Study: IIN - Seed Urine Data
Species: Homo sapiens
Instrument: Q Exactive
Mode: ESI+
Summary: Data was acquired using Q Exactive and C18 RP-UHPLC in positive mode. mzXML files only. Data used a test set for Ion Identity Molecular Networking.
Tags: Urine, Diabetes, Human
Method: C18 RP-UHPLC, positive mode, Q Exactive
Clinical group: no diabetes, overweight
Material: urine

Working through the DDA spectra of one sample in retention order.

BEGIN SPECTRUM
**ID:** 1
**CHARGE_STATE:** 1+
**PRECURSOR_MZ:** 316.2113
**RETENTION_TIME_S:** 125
60.0811 <10> (C3H10N+)
62.0604 <6> (C2H8NO+)
81.0699 <11> (C6H9+)
84.0808 <5> (C5H10N+)
85.0284 <54> (C4H5O2+)
102.0912 <100> (C5H12NO+)
109.0648 <6> (C7H9O+)
115.0388 <4> (C5H7O3+)
123.1167 <21> (C9H15+ (C7H15NO5 lost))
137.0595 <9> (C8H9O2+ (C8H21NO3 lost))
167.0160 <5>
195.0914 <15>
206.0837 <4>
211.0962 <21>
224.0942 <4>
257.1017 <4>
299.1016 <22>
316.2112 <42> (C16H30NO5+ (precursor))
END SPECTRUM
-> acylcarnitine; CAR 9:1;O; C16H29NO5; [M+H]+. Only the carbons, unsaturation and extra oxygens of the chain are known.

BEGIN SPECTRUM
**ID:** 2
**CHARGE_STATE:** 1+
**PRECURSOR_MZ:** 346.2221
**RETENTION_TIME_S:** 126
57.0339 <7> (C3H5O+)
60.0811 <20> (C3H10N+)
71.0493 <8> (C4H7O+)
72.0810 <21> (C4H10N+)
79.0543 <8> (C6H7+)
85.0284 <84> (C4H5O2+)
86.0964 <33> (C5H12N+)
93.0697 <10> (C7H9+)
97.0648 <8> (C6H9O+)
107.0854 <26> (C8H11+)
121.1010 <22> (C9H13+)
149.0960 <20> (C10H13O+ (C7H19NO5 lost))
167.1064 <13> (C10H15O2+ (C7H17NO4 lost))
169.0854 <12> (C9H13O3+ (C8H19NO3 lost))
187.1075 <32>
199.0275 <8>
201.1231 <40>
346.2224 <100> (C17H32NO6+ (precursor))
END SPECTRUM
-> [M+H]+ of CAR 10:1;O2, C17H31NO6 (rule-based lipid annotation). Only the carbons, unsaturation and extra oxygens of the chain are known.

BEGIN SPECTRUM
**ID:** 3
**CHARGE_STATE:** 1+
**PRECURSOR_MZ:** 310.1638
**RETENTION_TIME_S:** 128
60.0811 <13> (C3H10N+)
85.0284 <100> (C4H5O2+)
121.0646 <7> (C8H9O+ (C8H15NO4 lost))
144.1018 <4>
149.0596 <28> (C9H9O2+ (C7H15NO3 lost))
251.0909 <8> (C13H15O5+ (C3H9N lost))
310.1639 <45> (C16H24NO5+ (precursor))
END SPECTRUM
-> Ion formula C16H24NO5+; adduct and structure open.

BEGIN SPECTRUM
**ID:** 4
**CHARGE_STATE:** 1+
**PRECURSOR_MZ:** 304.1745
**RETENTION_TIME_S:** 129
60.0812 <13> (C3H10N+)
84.0444 <15> (C4H6NO+)
85.0284 <100> (C4H5O2+)
86.0964 <16> (C5H12N+)
97.1011 <12> (C7H13+)
125.0960 <8> (C8H13O+ (C6H13NO5 lost))
130.0501 <15> (C5H8NO3+ (C9H18O3 lost))
130.0649 <38> (C9H8N+ (C5H18O6 lost))
132.1017 <11> (C6H14NO2+ (C8H12O4 lost))
142.0320 <23>
143.1065 <8> (C8H15O2+ (C6H11NO4 lost))
170.0269 <9>
197.1283 <10>
203.0548 <13> (C8H11O6+ (C6H15N lost))
227.1278 <9> (C12H19O4+ (C2H7NO2 lost))
241.0999 <14>
243.1337 <7>
304.1745 <25> (C14H26NO6+ (precursor))
END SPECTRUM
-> Fragments are those of a acylcarnitine. Mass fits CAR 7:1;O2, C14H25NO6, as [M+H]+. Only the carbons, unsaturation and extra oxygens of the chain are known.

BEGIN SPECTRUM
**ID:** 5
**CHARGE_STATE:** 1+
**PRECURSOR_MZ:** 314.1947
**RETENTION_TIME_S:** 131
60.0812 <16> (C3H10N+)
85.0284 <92> (C4H5O2+)
93.0698 <23> (C7H9+)
107.0854 <22> (C8H11+)
109.1011 <17> (C8H13+)
111.0802 <10> (C7H11O+)
117.0696 <12> (C9H9+ (C7H19NO5 lost))
125.0960 <20> (C8H13O+ (C8H15NO4 lost))
130.0499 <9> (C5H8NO3+ (C11H20O2 lost))
135.0442 <7> (C8H7O2+ (C8H21NO3 lost))
135.0803 <60> (C9H11O+ (C7H17NO4 lost))
144.1018 <8> (C7H14NO2+ (C9H14O3 lost))
149.0597 <10> (C9H9O2+ (C7H19NO3 lost))
151.0754 <14> (C9H11O2+ (C7H17NO3 lost))
153.0909 <54> (C9H13O2+ (C7H15NO3 lost))
171.1014 <17> (C9H15O3+ (C7H13NO2 lost))
255.1227 <12> (C13H19O5+ (C3H9N lost))
314.1954 <100> (C16H28NO5+ (precursor))
END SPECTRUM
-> [M+H]+ of CAR 9:2;O, C16H27NO5 (rule-based lipid annotation). Only the carbons, unsaturation and extra oxygens of the chain are known.

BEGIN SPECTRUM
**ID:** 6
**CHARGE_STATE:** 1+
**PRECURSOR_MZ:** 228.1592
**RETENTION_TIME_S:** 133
70.0654 <29> (C4H8N+ (C8H14O3 lost))
71.0859 <15> (C5H11+ (C7H11NO3 lost))
81.0701 <14> (C6H9+ (C6H13NO3 lost))
82.0652 <15> (C5H8N+ (C7H14O3 lost))
84.0444 <50> (C4H6NO+ (C8H16O2 lost))
86.0964 <14> (C5H12N+ (C7H10O3 lost))
93.0700 <15> (C7H9+ (C5H13NO3 lost))
94.0650 <15> (C6H8N+ (C6H14O3 lost))
102.0549 <17> (C4H8NO2+ (C8H14O lost))
114.0662 <87>
116.1069 <19> (C6H14NO+ (C6H8O2 lost))
130.0499 <96> (C5H8NO3+ (C7H14 lost))
133.1011 <18> (C10H13+ (C2H9NO3 lost))
158.9880 <16>
192.1381 <37> (C12H18NO+ (2 H2O lost))
198.1489 <30> (C11H20NO2+ (CH2O lost))
210.1488 <100> (C12H20NO2+ (H2O lost))
228.1594 <36> (C12H22NO3+ (precursor))
END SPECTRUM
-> Ion formula C12H22NO3+; adduct and structure open.

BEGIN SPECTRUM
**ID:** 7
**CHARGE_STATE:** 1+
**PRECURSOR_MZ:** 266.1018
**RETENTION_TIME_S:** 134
84.0444 <32> (C4H6NO+ (C9H10O4 lost))
85.0284 <16> (C4H5O2+ (C9H11NO3 lost))
91.0542 <38> (C7H7+ benzyl/tropylium)
102.0549 <21> (C4H8NO2+ (C9H8O3 lost))
130.0498 <100> (C5H8NO3+ (C8H8O2 lost))
131.0533 <3>
148.0603 <30> (C5H10NO4+ (*NC(CCC(=O)O)C(=O)O))
END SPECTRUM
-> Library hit: N-Phenylacetylglutamic acid; C13H15NO5; [M+H]+; O=C(O)CCC(NC(=O)Cc1ccccc1)C(=O)O.

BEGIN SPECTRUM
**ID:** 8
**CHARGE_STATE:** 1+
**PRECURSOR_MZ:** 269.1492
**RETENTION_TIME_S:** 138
61.0401 <14>
84.0808 <100> (C5H10N+ (C8H11NO4 lost))
85.0285 <36> (C4H5O2+ (C9H16N2O2 lost))
91.0541 <13> (C7H7+ (C6H14N2O4 lost))
110.0712 <15>
126.0913 <45> (C7H12NO+ (C6H9NO3 lost))
130.0500 <13> (C5H8NO3+ (C8H13NO lost))
136.0756 <76> (C8H10NO+ (C5H11NO3 lost))
137.0792 <13>
156.0765 <13>
164.1069 <17> (C10H14NO+ (C3H7NO3 lost))
165.0549 <14> (C9H9O3+ (C4H12N2O lost))
181.1333 <64> (C10H17N2O+ (C3H4O3 lost))
182.0813 <13> (C9H12NO3+ (C4H9NO lost))
209.1290 <47> (C11H17N2O2+ (C2H4O2 lost))
222.1129 <16> (C12H16NO3+ (CH5NO lost))
223.1441 <63> (C12H19N2O2+ (CH2O2 lost))
227.1390 <13> (C11H19N2O3+ (C2H2O lost))
END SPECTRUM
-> Likely formula C13H20N2O4 ([M+H]+, ion C13H21N2O4+).
Candidates for C13H20N2O4 [M+H]+, with the chance of each: 9% C#CCCC(=O)NCCCCC(NC(C)=O)C(=O)O (in silico) | 8% CC(=O)NC(CCCCNCc1ccco1)C(=O)O | 83% not listed
